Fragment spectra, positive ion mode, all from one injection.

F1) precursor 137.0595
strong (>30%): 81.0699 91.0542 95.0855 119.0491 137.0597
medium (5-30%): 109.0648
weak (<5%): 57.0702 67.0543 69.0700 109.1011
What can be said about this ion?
Ion formula C8H9O2+; adduct and structure open. Possibly formed in the source. Observed at 6.1 min.
Peak assignments: 67.0543: C5H7+; 81.0699: C6H9+; 91.0542: C7H7+; 109.0648: C7H9O+; 119.0491: C8H7O+; 137.0597: C8H9O2+ precursor

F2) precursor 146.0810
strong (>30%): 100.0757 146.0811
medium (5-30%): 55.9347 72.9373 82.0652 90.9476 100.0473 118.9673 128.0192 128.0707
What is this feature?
C6H12NO3+; most likely C6H11NO3 as [M+H]+. No structure assigned. Class: Carboxylic acids and derivatives. Observed at 6.1 min.
Peak assignments: 82.0652: C5H8N+; 100.0757: C5H10NO+; 128.0707: C6H10NO2+; 146.0811: C6H12NO3+ precursor
Candidates for C6H11NO3 [M+H]+, with the chance of each: O=C(O)C1CCC(O)CN1, p=0.07; O=C(O)C1CC(O)CCN1, p=0.05; something else, p=0.88

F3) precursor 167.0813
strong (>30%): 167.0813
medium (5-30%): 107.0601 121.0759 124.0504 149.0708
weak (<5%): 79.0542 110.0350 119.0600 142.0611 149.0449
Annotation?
Ion formula C8H11N2O2+; adduct and structure open. Observed at 6.1 min.
Peak assignments: 79.0542: C6H7+; 107.0601: C6H7N2+; 119.0600: C7H7N2+; 121.0759: C7H9N2+; 149.0708: C8H9N2O+; 167.0813: C8H11N2O2+ precursor

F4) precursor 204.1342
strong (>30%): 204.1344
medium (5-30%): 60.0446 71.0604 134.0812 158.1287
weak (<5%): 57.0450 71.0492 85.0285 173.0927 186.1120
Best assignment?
C8H18N3O3+; most likely C8H17N3O3 as [M+H]+. No structure assigned. Observed at 6.1 min.
Peak assignments: 57.0450: C2H5N2+; 60.0446: C2H6NO+; 71.0492: C4H7O+; 71.0604: C3H7N2+; 85.0285: C4H5O2+; 134.0812: C5H12NO3+; 158.1287: C7H16N3O+; 173.0927: C7H13N2O3+; 204.1344: C8H18N3O3+ precursor
Candidates for C8H17N3O3 [M+H]+, with the chance of each: CN=C(NC)NCCCC(O)C(=O)O (in silico), p=0.11; something else, p=0.89

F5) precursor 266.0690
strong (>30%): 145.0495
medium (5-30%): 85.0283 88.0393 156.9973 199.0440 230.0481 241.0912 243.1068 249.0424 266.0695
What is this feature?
C9H16NO6S+; most likely C9H15NO6S as [M+H]+. No structure assigned. Class: Carboxylic acids and derivatives. Observed at 6.1 min.
Peak assignments: 85.0283: C4H5O2+; 88.0393: C3H6NO2+; 145.0495: C6H9O4+; 230.0481: C9H12NO4S+; 249.0424: C9H13O6S+; 266.0695: C9H16NO6S+ precursor
Candidates for C9H15NO6S [M+H]+, with the chance of each: NC(CSC(CCC(=O)O)CC(=O)O)C(=O)O (in silico), p=0.12; NC(CSCC(CCC(=O)O)C(=O)O)C(=O)O (in silico), p=0.03; something else, p=0.85

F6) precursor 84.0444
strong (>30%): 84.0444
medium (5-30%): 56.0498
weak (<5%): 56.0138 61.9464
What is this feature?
C4H6NO+; most likely C4H5NO as [M+H]+. No structure assigned. Observed at 6.1 min.
Peak assignments: 56.0138: C2H2NO+; 56.0498: C3H6N+; 84.0444: C4H6NO+ precursor
Candidates for C4H5NO [M+H]+, with the chance of each: allyl isocyanate, C=CCN=C=O, p=0.05; 3-methylideneazetidin-2-one, C=C1CNC1=O, p=0.05; 3-ethenylaziridin-2-one, C=CC1NC1=O, p=0.04; something else, p=0.86

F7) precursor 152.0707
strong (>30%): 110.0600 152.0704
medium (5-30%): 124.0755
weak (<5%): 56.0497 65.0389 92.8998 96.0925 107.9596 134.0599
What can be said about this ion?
Ion formula C8H10NO2+; adduct and structure open. Observed at 6.2 min.
Peak assignments: 110.0600: C6H8NO+; 124.0755: C7H10NO+; 134.0599: C8H8NO+; 152.0704: C8H10NO2+ precursor

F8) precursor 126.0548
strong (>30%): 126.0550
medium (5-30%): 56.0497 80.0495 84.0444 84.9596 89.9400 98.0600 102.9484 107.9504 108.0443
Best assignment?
Ion formula C6H8NO2+; adduct and structure open. Observed at 6.2 min.
Peak assignments: 56.0497: C3H6N+; 80.0495: C5H6N+; 84.0444: C4H6NO+; 98.0600: C5H8NO+; 108.0443: C6H6NO+; 126.0550: C6H8NO2+ precursor

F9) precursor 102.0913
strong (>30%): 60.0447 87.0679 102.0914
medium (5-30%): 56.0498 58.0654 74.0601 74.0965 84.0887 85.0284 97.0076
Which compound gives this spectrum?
Ion formula C5H12NO+; adduct and structure open. Observed at 6.2 min.
Peak assignments: 56.0498: C3H6N+; 58.0654: C3H8N+; 60.0447: C2H6NO+; 74.0601: C3H8NO+; 74.0965: C4H12N+; 102.0914: C5H12NO+ precursor

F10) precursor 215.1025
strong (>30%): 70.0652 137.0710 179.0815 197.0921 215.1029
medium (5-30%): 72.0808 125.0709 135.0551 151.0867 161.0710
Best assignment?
C9H15N2O4+; most likely C9H14N2O4 as [M+H]+. No structure assigned. Class: Diazines. Observed at 6.2 min.
Peak assignments: 70.0652: C4H8N+; 72.0808: C4H10N+; 125.0709: C6H9N2O+; 135.0551: C7H7N2O+; 137.0710: C7H9N2O+; 151.0867: C8H11N2O+; 161.0710: C9H9N2O+; 179.0815: C9H11N2O2+; 197.0921: C9H13N2O3+; 215.1029: C9H15N2O4+ precursor
Candidates for C9H14N2O4 [M+H]+, with the chance of each: 1-(5-methylpyrazin-2-yl)butane-1,2,3,4-tetrol, Cc1cnc(C(O)C(O)C(O)CO)cn1, p=0.21; 1-(6-methylpyrazin-2-yl)butane-1,2,3,4-tetrol, Cc1cncc(C(O)C(O)C(O)CO)n1, p=0.15; 1-(5-methylpyridazin-4-yl)butane-1,2,3,4-tetrol, Cc1cnncc1C(O)C(O)C(O)CO, p=0.03; Cc1nccnc1C(O)C(O)C(O)CO (in silico), p=0.03; something else, p=0.58

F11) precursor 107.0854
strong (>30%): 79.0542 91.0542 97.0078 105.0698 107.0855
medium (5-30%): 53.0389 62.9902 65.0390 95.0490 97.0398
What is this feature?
Ion formula C8H11+; adduct and structure open. Observed at 6.2 min.
Peak assignments: 53.0389: C4H5+; 65.0390: C5H5+; 79.0542: C6H7+; 91.0542: C7H7+; 107.0855: C8H11+ precursor
Candidates for C8H12O [M+H-H2O]+, with the chance of each: 2,5-dimethylcyclohexa-2,4-dien-1-ol, CC1=CC=C(C)C(O)C1, p=0.07; 1,5-dimethylcyclohexa-2,4-dien-1-ol, CC1=CC=CC(C)(O)C1, p=0.06; 1,4-dimethylcyclohexa-2,4-dien-1-ol, CC1=CCC(C)(O)C=C1, p=0.05; something else, p=0.82

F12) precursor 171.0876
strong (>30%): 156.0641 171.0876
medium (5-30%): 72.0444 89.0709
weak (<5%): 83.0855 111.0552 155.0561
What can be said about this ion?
Ion formula C6H11N4O2+; adduct and structure open. Observed at 6.2 min.
Peak assignments: 72.0444: C3H6NO+; 89.0709: C3H9N2O+; 155.0561: C5H7N4O2+; 156.0641: C5H8N4O2+•; 171.0876: C6H11N4O2+ precursor

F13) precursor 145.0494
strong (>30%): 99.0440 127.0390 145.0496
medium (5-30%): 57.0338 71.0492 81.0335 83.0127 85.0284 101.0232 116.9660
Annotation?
Ion formula C6H9O4+; adduct and structure open. Observed at 6.2 min.
Peak assignments: 57.0338: C3H5O+; 71.0492: C4H7O+; 81.0335: C5H5O+; 83.0127: C4H3O2+; 85.0284: C4H5O2+; 99.0440: C5H7O2+; 101.0232: C4H5O3+; 127.0390: C6H7O3+; 145.0496: C6H9O4+ precursor

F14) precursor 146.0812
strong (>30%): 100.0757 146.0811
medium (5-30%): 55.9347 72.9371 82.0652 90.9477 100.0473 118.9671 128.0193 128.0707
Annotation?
C6H12NO3+; most likely C6H11NO3 as [M+H]+. No structure assigned. Class: Carboxylic acids and derivatives. Observed at 6.2 min.
Peak assignments: 82.0652: C5H8N+; 100.0757: C5H10NO+; 128.0707: C6H10NO2+; 146.0811: C6H12NO3+ precursor
Candidates for C6H11NO3 [M+H]+, with the chance of each: O=C(O)C1CCC(O)CN1, p=0.07; O=C(O)C1CC(O)CCN1, p=0.05; something else, p=0.88

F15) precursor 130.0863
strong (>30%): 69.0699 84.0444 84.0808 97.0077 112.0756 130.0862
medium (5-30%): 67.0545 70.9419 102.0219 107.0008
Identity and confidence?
Ion formula C6H12NO2+; adduct and structure open. Class: Carboxylic acids and derivatives. Observed at 6.2 min.
Peak assignments: 67.0545: C5H7+; 69.0699: C5H9+; 84.0444: C4H6NO+; 84.0808: C5H10N+; 112.0756: C6H10NO+; 130.0862: C6H12NO2+ precursor

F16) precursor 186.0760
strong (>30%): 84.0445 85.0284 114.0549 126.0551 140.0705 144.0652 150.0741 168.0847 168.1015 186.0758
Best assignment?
Ion formula C8H12NO4+; adduct and structure open. Observed at 6.2 min.
Peak assignments: 84.0445: C4H6NO+; 85.0284: C4H5O2+; 114.0549: C5H8NO2+; 126.0551: C6H8NO2+; 140.0705: C7H10NO2+; 144.0652: C6H10NO3+; 186.0758: C8H12NO4+ precursor

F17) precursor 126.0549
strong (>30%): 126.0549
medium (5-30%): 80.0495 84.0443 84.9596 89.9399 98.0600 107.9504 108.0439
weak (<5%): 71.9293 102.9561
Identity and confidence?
Ion formula C6H8NO2+; adduct and structure open. Observed at 6.3 min.
Peak assignments: 80.0495: C5H6N+; 84.0443: C4H6NO+; 98.0600: C5H8NO+; 108.0439: C6H6NO+; 126.0549: C6H8NO2+ precursor

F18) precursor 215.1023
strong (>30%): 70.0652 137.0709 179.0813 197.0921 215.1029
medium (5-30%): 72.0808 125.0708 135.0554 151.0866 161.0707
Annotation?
C9H15N2O4+; most likely C9H14N2O4 as [M+H]+. No structure assigned. Class: Diazines. Observed at 6.3 min.
Peak assignments: 70.0652: C4H8N+; 72.0808: C4H10N+; 125.0708: C6H9N2O+; 135.0554: C7H7N2O+; 137.0709: C7H9N2O+; 151.0866: C8H11N2O+; 161.0707: C9H9N2O+; 179.0813: C9H11N2O2+; 197.0921: C9H13N2O3+; 215.1029: C9H15N2O4+ precursor
Candidates for C9H14N2O4 [M+H]+, with the chance of each: 1-(5-methylpyrazin-2-yl)butane-1,2,3,4-tetrol, Cc1cnc(C(O)C(O)C(O)CO)cn1, p=0.21; 1-(6-methylpyrazin-2-yl)butane-1,2,3,4-tetrol, Cc1cncc(C(O)C(O)C(O)CO)n1, p=0.15; 1-(5-methylpyridazin-4-yl)butane-1,2,3,4-tetrol, Cc1cnncc1C(O)C(O)C(O)CO, p=0.03; Cc1nccnc1C(O)C(O)C(O)CO (in silico), p=0.03; something else, p=0.58

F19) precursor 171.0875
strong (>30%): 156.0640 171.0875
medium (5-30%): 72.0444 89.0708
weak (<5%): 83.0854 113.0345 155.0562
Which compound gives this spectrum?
Ion formula C6H11N4O2+; adduct and structure open. Observed at 6.3 min.
Peak assignments: 72.0444: C3H6NO+; 89.0708: C3H9N2O+; 155.0562: C5H7N4O2+; 156.0640: C5H8N4O2+•; 171.0875: C6H11N4O2+ precursor

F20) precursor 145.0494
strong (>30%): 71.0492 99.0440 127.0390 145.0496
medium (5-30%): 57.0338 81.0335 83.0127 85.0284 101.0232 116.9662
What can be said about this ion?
Level 3: related to the [M+H-H2O]+ ion of Monomethyl glutaric acid, COC(=O)CCCC(=O)O, with +O (+15.9949 Da). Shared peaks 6, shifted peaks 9. Ion formula C6H9O4+. The formula is firmer than the structure. Observed at 6.3 min.
Peak assignments: 57.0338: C3H5O+; 71.0492: C4H7O+; 81.0335: C5H5O+; 85.0284: C4H5O2+; 99.0440: C5H7O2+; 101.0232: C4H5O3+; 127.0390: C6H7O3+; 145.0496: C6H9O4+ precursor

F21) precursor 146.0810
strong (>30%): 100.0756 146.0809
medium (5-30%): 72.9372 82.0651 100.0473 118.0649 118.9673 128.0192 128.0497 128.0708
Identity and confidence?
C6H12NO3+; most likely C6H11NO3 as [M+H]+. No structure assigned. Class: Carboxylic acids and derivatives. Observed at 6.3 min.
Peak assignments: 82.0651: C5H8N+; 100.0756: C5H10NO+; 128.0708: C6H10NO2+; 146.0809: C6H12NO3+ precursor
Candidates for C6H11NO3 [M+H]+, with the chance of each: O=C(O)C1CCC(O)CN1, p=0.07; O=C(O)C1CC(O)CCN1, p=0.05; something else, p=0.88

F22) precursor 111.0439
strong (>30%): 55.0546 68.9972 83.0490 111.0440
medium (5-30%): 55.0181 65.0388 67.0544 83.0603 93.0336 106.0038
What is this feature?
Ion formula C6H7O2+; adduct and structure open. Observed at 6.4 min.
Peak assignments: 55.0181: C3H3O+; 55.0546: C4H7+; 65.0388: C5H5+; 67.0544: C5H7+; 68.9972: C3HO2+; 83.0490: C5H7O+; 93.0336: C6H5O+; 111.0440: C6H7O2+ precursor

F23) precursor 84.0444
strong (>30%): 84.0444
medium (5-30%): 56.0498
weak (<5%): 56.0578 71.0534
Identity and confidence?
C4H6NO+; most likely C4H5NO as [M+H]+. No structure assigned. Observed at 6.4 min.
Peak assignments: 56.0498: C3H6N+; 84.0444: C4H6NO+ precursor
Candidates for C4H5NO [M+H]+, with the chance of each: 3-methylideneazetidin-2-one, C=C1CNC1=O, p=0.07; allyl isocyanate, C=CCN=C=O, p=0.04; 3-ethenylaziridin-2-one, C=CC1NC1=O, p=0.03; something else, p=0.86

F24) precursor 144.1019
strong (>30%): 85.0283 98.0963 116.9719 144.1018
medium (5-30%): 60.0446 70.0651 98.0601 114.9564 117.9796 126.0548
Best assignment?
Ion formula C7H14NO2+; adduct and structure open. Observed at 6.4 min.
Peak assignments: 60.0446: C2H6NO+; 70.0651: C4H8N+; 85.0283: C4H5O2+; 98.0601: C5H8NO+; 98.0963: C6H12N+; 144.1018: C7H14NO2+ precursor

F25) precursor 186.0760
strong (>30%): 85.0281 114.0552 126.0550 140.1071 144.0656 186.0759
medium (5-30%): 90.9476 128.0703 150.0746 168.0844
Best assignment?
Ion formula C8H12NO4+; adduct and structure open. Observed at 6.4 min.
Peak assignments: 85.0281: C4H5O2+; 114.0552: C5H8NO2+; 126.0550: C6H8NO2+; 128.0703: C6H10NO2+; 144.0656: C6H10NO3+; 186.0759: C8H12NO4+ precursor

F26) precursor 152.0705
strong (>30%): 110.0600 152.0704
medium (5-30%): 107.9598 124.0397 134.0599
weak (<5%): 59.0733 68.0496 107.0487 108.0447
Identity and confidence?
Ion formula C8H10NO2+; adduct and structure open. Observed at 6.4 min.
Peak assignments: 68.0496: C4H6N+; 107.0487: C7H7O+; 110.0600: C6H8NO+; 124.0397: C6H6NO2+; 134.0599: C8H8NO+; 152.0704: C8H10NO2+ precursor

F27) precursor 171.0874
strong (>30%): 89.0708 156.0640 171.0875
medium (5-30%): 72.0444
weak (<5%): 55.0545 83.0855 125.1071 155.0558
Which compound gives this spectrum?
Ion formula C6H11N4O2+; adduct and structure open. Observed at 6.4 min.
Peak assignments: 72.0444: C3H6NO+; 89.0708: C3H9N2O+; 155.0558: C5H7N4O2+; 156.0640: C5H8N4O2+•; 171.0875: C6H11N4O2+ precursor

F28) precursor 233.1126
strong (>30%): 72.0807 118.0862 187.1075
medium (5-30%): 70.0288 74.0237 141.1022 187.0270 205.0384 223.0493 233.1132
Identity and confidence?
C9H17N2O5+; most likely C9H16N2O5 as [M+H]+. No structure assigned. Observed at 6.4 min.
Peak assignments: 70.0288: C3H4NO+; 72.0807: C4H10N+; 74.0237: C2H4NO2+; 118.0862: C5H12NO2+; 141.1022: C7H13N2O+; 187.1075: C8H15N2O3+; 233.1132: C9H17N2O5+ precursor
Candidates for C9H16N2O5 [M+H]+, with the chance of each: CC(C)C(NC(=O)CC(N)C(=O)O)C(=O)O, p=0.46; Aspartyl-Valine, CC(C)C(NC(=O)C(N)CC(=O)O)C(=O)O, p=0.17; something else, p=0.37

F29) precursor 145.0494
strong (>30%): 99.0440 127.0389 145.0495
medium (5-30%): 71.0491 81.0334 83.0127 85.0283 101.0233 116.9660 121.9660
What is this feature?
Ion formula C6H9O4+; adduct and structure open. Observed at 6.4 min.
Peak assignments: 71.0491: C4H7O+; 81.0334: C5H5O+; 83.0127: C4H3O2+; 85.0283: C4H5O2+; 99.0440: C5H7O2+; 101.0233: C4H5O3+; 127.0389: C6H7O3+; 145.0495: C6H9O4+ precursor

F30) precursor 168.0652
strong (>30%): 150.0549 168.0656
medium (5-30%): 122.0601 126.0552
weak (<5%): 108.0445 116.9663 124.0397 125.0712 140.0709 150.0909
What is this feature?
C8H10NO3+; most likely C8H9NO3 as [M+H]+. No structure assigned. Observed at 6.4 min.
Peak assignments: 122.0601: C7H8NO+; 126.0552: C6H8NO2+; 140.0709: C7H10NO2+; 150.0549: C8H8NO2+; 168.0656: C8H10NO3+ precursor
Candidates for C8H9NO3 [M+H]+, with the chance of each: Pyridoxal, Cc1ncc(CO)c(C=O)c1O, p=0.16; 3-(5-hydroxy-2-pyridinyl)propanoic acid, O=C(O)CCc1ccc(O)cn1, p=0.06; 3-(3-hydroxy-2-pyridinyl)propanoic acid, O=C(O)CCc1ncccc1O, p=0.06; something else, p=0.72

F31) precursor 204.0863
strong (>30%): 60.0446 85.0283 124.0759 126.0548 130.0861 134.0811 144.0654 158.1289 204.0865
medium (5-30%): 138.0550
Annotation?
Ion formula C8H14NO5+; adduct and structure open. Observed at 6.4 min.
Peak assignments: 60.0446: C2H6NO+; 85.0283: C4H5O2+; 124.0759: C7H10NO+; 126.0548: C6H8NO2+; 130.0861: C6H12NO2+; 134.0811: C5H12NO3+; 138.0550: C7H8NO2+; 144.0654: C6H10NO3+; 204.0865: C8H14NO5+ precursor

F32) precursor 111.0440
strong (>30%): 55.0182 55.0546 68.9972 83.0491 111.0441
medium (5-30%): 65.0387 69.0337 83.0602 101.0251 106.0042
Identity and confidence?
Ion formula C6H7O2+; adduct and structure open. Observed at 6.5 min.
Peak assignments: 55.0182: C3H3O+; 55.0546: C4H7+; 65.0387: C5H5+; 68.9972: C3HO2+; 69.0337: C4H5O+; 83.0491: C5H7O+; 111.0441: C6H7O2+ precursor
Candidates for C6H6O2 [M+H]+, with the chance of each: Resorcinol, Oc1cccc(O)c1, p=0.33; Hydroquinone, Oc1ccc(O)cc1, p=0.05; something else, p=0.62

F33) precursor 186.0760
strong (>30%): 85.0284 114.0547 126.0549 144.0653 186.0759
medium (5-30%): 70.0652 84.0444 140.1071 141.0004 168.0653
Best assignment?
Ion formula C8H12NO4+; adduct and structure open. Observed at 6.5 min.
Peak assignments: 70.0652: C4H8N+; 84.0444: C4H6NO+; 85.0284: C4H5O2+; 114.0547: C5H8NO2+; 126.0549: C6H8NO2+; 144.0653: C6H10NO3+; 168.0653: C8H10NO3+; 186.0759: C8H12NO4+ precursor

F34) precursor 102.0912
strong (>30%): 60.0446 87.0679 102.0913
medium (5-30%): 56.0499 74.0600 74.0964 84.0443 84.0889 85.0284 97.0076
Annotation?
Ion formula C5H12NO+; adduct and structure open. Observed at 6.5 min.
Peak assignments: 56.0499: C3H6N+; 60.0446: C2H6NO+; 74.0600: C3H8NO+; 74.0964: C4H12N+; 102.0913: C5H12NO+ precursor

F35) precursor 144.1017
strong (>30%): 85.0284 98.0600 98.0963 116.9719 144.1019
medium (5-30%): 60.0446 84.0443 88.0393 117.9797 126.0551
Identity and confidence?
Ion formula C7H14NO2+; adduct and structure open. Class: Carboxylic acids and derivatives. Observed at 6.5 min.
Peak assignments: 60.0446: C2H6NO+; 84.0443: C4H6NO+; 85.0284: C4H5O2+; 88.0393: C3H6NO2+; 98.0600: C5H8NO+; 98.0963: C6H12N+; 144.1019: C7H14NO2+ precursor

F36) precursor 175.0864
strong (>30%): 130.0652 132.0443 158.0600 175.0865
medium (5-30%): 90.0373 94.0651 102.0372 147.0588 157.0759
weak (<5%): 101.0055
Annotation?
Ion formula C10H11N2O+; adduct and structure open. Observed at 6.5 min.
Peak assignments: 94.0651: C6H8N+; 130.0652: C9H8N+; 132.0443: C8H6NO+; 157.0759: C10H9N2+; 158.0600: C10H8NO+; 175.0865: C10H11N2O+ precursor

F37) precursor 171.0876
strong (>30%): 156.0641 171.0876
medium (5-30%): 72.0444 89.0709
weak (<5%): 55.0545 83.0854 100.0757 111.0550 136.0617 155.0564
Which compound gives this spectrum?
Ion formula C6H11N4O2+; adduct and structure open. Observed at 6.5 min.
Peak assignments: 72.0444: C3H6NO+; 89.0709: C3H9N2O+; 100.0757: C5H10NO+; 155.0564: C5H7N4O2+; 156.0641: C5H8N4O2+•; 171.0876: C6H11N4O2+ precursor

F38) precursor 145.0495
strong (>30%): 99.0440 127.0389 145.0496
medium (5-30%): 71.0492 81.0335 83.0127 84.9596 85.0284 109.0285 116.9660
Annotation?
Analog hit: Monomethyl glutaric acid | COC(=O)CCCC(=O)O | [M+H-H2O]+ | delta +15.9949 | +O. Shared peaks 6, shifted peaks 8. Ion formula C6H9O4+. Treat the relationship as a lead only. Observed at 6.5 min.
Peak assignments: 71.0492: C4H7O+; 81.0335: C5H5O+; 85.0284: C4H5O2+; 99.0440: C5H7O2+; 127.0389: C6H7O3+; 145.0496: C6H9O4+ precursor

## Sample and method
Organism or sample type: Homo sapiens
Run details: method: LC-MS/MS positive, data-dependent MS2 setting IE1; treatment: nonsmokers; material: urine
Dataset: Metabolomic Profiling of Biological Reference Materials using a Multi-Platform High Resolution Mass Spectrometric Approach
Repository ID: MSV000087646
